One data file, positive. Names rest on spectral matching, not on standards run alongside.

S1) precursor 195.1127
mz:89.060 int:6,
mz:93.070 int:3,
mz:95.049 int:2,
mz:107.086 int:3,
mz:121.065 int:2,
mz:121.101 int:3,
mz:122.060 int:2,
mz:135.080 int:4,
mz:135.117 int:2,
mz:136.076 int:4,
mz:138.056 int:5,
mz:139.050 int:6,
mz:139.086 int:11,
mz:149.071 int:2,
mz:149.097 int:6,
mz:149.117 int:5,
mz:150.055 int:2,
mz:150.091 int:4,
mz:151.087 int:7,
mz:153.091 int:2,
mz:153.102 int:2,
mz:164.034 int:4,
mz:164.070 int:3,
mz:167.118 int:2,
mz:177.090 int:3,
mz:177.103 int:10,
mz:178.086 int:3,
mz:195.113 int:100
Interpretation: Ion formula C10H15N2O2+; adduct and structure open. tR 2.2 min.

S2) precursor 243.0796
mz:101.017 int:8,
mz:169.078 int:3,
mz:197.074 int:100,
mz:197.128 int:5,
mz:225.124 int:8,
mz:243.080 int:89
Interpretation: Likely formula C10H14N2O3S ([M+H]+, ion C10H15N2O3S+). tR 2.2 min.
Candidates for C10H14N2O3S [M+H]+, with the chance of each: 0.13 alpha-Dehydrobiotin, O=C(O)C=CCCC1SCC2NC(=O)NC21; 0.87 other

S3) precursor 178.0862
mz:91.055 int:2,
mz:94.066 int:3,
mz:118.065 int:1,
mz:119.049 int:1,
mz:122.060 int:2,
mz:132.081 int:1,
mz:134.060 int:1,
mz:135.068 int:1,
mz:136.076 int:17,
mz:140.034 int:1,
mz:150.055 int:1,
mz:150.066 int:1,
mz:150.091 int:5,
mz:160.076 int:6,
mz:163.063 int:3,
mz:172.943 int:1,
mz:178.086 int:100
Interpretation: Ion formula C10H12NO2+; adduct and structure open. tR 2.2 min.

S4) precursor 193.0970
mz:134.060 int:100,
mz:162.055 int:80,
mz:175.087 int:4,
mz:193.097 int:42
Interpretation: Ion formula C10H13N2O2+; adduct and structure open. tR 2.2 min.

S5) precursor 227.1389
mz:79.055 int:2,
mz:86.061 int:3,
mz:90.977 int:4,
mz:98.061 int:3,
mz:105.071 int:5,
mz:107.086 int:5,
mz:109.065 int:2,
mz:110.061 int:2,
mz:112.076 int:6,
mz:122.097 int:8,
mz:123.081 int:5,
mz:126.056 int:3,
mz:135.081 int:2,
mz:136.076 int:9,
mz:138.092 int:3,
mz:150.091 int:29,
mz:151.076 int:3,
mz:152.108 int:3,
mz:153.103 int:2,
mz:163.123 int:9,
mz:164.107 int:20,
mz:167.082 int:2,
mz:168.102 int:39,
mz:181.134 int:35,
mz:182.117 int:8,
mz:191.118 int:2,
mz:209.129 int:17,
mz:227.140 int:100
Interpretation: Likely formula C11H18N2O3 ([M+H]+, ion C11H19N2O3+). tR 2.2 min.

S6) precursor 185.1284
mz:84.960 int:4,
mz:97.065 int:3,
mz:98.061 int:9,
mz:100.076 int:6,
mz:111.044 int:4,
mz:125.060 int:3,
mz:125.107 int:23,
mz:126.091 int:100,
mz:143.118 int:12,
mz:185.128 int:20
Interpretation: Ion formula C9H17N2O2+; adduct and structure open. Class: Pyrrolidines. tR 2.2 min.

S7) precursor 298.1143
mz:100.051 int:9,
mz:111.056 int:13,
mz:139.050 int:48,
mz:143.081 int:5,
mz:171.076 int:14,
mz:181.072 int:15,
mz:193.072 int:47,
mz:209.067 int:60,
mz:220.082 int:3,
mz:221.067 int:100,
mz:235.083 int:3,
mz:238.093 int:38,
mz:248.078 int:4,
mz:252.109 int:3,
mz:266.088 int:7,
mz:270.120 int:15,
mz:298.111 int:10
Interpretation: Ion formula C11H16N5O5+; adduct and structure open. tR 2.3 min.

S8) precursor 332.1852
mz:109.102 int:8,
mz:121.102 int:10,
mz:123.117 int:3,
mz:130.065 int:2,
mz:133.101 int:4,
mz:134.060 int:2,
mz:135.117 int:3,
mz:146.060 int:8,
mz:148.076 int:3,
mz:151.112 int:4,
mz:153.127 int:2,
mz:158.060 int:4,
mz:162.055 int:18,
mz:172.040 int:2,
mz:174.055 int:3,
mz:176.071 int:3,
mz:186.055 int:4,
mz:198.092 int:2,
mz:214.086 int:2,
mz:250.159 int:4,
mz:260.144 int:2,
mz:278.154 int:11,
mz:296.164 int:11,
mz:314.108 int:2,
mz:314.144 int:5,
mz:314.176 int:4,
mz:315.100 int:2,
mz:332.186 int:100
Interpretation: Ion formula C19H26NO4+; adduct and structure open. tR 2.3 min.

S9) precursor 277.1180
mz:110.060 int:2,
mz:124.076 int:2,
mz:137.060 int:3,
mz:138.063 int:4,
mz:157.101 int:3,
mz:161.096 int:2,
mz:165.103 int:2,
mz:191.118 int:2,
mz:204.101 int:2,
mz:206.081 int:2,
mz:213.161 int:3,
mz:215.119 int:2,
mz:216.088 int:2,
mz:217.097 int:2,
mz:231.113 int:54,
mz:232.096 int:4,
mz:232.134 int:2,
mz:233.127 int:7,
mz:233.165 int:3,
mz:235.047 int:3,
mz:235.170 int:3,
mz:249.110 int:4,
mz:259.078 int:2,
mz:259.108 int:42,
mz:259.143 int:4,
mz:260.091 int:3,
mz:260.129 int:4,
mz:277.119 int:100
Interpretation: Ion formula C14H17N2O4+; adduct and structure open. tR 2.3 min.

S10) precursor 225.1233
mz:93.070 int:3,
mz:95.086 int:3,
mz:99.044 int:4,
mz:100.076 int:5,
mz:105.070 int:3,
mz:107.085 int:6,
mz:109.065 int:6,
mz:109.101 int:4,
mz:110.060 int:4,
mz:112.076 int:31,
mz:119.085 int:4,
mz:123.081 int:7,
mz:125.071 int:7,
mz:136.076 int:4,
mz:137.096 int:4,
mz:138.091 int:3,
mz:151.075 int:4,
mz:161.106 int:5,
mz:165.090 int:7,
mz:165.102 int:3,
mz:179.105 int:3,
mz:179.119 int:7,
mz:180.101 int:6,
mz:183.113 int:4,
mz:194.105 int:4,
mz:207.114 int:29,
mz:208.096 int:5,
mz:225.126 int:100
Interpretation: Unknown. tR 2.4 min.

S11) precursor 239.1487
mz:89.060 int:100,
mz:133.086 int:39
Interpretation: Ion formula C10H23O6+; adduct and structure open. Class: Organooxygen compounds. May be an in-source fragment. tR 2.4 min.

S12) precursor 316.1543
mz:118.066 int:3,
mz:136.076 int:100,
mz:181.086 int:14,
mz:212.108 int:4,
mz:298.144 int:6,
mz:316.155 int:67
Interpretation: Ion formula C18H22NO4+; adduct and structure open. tR 2.5 min.

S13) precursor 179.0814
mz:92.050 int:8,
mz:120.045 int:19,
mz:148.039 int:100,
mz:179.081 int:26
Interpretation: Ion formula C9H11N2O2+; adduct and structure open. tR 2.5 min.

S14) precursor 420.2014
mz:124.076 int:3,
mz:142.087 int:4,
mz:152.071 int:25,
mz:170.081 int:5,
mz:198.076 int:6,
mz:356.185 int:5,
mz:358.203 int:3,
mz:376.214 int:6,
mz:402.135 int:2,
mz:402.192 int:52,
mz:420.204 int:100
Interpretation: Likely formula C22H29NO7 ([M+H]+, ion C22H30NO7+). tR 2.5 min.
Candidates for C22H29NO7 [M+H]+, with the chance of each: 0.12 CCC1C2CN(C(=CC(=O)O)C3CC(C)C(=O)O3)CCCC2OC12C=C(C)C(=O)O2; 0.88 other

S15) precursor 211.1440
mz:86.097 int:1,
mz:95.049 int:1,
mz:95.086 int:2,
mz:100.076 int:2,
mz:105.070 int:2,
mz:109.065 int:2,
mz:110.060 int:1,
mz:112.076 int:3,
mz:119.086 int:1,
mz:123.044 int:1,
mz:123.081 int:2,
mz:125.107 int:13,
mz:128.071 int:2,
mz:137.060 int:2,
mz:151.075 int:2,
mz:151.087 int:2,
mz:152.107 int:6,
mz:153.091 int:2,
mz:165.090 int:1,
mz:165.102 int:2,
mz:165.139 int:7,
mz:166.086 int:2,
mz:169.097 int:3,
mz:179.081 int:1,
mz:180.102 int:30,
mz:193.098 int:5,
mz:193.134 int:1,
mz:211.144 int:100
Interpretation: Likely formula C11H18N2O2 ([M+H]+, ion C11H19N2O2+). tR 2.6 min.
Candidates, with the chance of each: 0.06 3-methyl-N-(2-oxoazepan-3-yl)but-2-enamide, CC(C)=CC(=O)NC1CCCCNC1=O as [M+H]+; 0.04 3,4-Methylenedioxy-N-methylamphetamine (MDMA), CNC(C)Cc1ccc2c(c1)OCO2 as [M+NH4]+; 0.90 other

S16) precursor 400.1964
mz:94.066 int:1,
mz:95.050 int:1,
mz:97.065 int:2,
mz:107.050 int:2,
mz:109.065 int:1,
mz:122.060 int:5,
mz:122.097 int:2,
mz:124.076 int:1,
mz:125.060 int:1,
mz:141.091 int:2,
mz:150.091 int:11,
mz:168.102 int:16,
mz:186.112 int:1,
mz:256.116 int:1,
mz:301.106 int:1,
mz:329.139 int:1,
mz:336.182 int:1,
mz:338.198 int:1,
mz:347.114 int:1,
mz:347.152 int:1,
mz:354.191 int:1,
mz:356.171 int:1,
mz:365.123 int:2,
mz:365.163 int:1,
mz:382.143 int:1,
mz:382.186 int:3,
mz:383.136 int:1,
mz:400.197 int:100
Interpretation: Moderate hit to Onetine, CC1CC(O)(C(C)O)C(=O)OC2CCN(C)CC=C(COC(=O)C1(C)O)C2=O; C19H29NO8 as [M+H]+. The formula is firmer than the structure. Class: Phenylpropanoids and polyketides > Macrolides and analogues. tR 2.7 min.

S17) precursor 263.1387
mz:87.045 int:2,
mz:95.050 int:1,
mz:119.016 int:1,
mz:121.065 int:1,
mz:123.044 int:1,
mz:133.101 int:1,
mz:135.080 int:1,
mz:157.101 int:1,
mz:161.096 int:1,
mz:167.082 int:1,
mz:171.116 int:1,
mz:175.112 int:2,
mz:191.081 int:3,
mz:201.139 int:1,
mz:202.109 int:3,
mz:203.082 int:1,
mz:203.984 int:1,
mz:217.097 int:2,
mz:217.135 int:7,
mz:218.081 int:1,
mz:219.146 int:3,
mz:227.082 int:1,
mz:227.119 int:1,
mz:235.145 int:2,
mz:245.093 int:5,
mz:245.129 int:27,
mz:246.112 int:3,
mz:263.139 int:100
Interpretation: Ion formula C14H19N2O3+; adduct and structure open. tR 2.7 min.

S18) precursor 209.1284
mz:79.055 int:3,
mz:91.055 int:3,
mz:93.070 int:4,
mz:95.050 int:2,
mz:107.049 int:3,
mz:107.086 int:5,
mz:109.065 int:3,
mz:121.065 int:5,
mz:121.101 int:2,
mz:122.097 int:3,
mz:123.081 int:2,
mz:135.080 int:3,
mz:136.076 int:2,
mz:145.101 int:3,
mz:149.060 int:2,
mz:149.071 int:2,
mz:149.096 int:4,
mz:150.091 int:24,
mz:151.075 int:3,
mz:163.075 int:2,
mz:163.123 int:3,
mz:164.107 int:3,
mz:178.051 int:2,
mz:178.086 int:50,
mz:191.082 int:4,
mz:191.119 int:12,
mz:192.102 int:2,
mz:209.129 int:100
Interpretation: Ion formula C11H17N2O2+; adduct and structure open. tR 2.7 min.

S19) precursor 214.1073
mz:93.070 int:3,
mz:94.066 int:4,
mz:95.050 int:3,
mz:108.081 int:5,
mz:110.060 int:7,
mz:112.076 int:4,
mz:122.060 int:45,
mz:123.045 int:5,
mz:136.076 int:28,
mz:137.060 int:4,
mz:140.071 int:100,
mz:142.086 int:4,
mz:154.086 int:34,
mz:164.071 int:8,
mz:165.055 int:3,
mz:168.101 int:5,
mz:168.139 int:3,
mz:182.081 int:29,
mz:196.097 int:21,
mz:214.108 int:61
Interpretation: Likely formula C10H15NO4 ([M+H]+, ion C10H16NO4+). tR 2.8 min.

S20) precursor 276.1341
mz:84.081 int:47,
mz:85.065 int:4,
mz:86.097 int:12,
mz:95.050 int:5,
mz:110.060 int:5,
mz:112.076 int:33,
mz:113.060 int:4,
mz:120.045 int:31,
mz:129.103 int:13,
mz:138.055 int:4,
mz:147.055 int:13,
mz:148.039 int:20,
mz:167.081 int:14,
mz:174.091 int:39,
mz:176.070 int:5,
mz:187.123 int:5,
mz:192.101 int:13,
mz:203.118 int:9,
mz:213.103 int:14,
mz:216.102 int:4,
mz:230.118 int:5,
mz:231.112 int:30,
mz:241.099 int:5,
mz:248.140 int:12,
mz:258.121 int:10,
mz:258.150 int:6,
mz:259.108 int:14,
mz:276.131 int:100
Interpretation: No annotation. tR 2.8 min.

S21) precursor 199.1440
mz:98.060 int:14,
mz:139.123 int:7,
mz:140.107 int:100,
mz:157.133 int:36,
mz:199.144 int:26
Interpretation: Ion formula C10H19N2O2+; adduct and structure open. tR 2.8 min.

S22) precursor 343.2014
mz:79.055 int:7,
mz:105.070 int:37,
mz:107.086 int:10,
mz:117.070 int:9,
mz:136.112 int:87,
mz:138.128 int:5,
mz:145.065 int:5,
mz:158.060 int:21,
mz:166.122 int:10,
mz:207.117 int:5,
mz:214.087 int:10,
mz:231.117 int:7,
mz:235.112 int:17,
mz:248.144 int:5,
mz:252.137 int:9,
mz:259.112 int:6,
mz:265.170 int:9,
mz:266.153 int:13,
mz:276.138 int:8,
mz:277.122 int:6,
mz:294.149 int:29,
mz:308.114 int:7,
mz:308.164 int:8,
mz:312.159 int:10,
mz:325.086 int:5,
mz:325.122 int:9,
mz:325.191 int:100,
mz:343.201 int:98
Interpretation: Likely formula C20H26N2O3 ([M+H]+, ion C20H27N2O3+). tR 2.8 min.

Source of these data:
Source given for the study: environmental samples
Acquired on: Q Exactive
Study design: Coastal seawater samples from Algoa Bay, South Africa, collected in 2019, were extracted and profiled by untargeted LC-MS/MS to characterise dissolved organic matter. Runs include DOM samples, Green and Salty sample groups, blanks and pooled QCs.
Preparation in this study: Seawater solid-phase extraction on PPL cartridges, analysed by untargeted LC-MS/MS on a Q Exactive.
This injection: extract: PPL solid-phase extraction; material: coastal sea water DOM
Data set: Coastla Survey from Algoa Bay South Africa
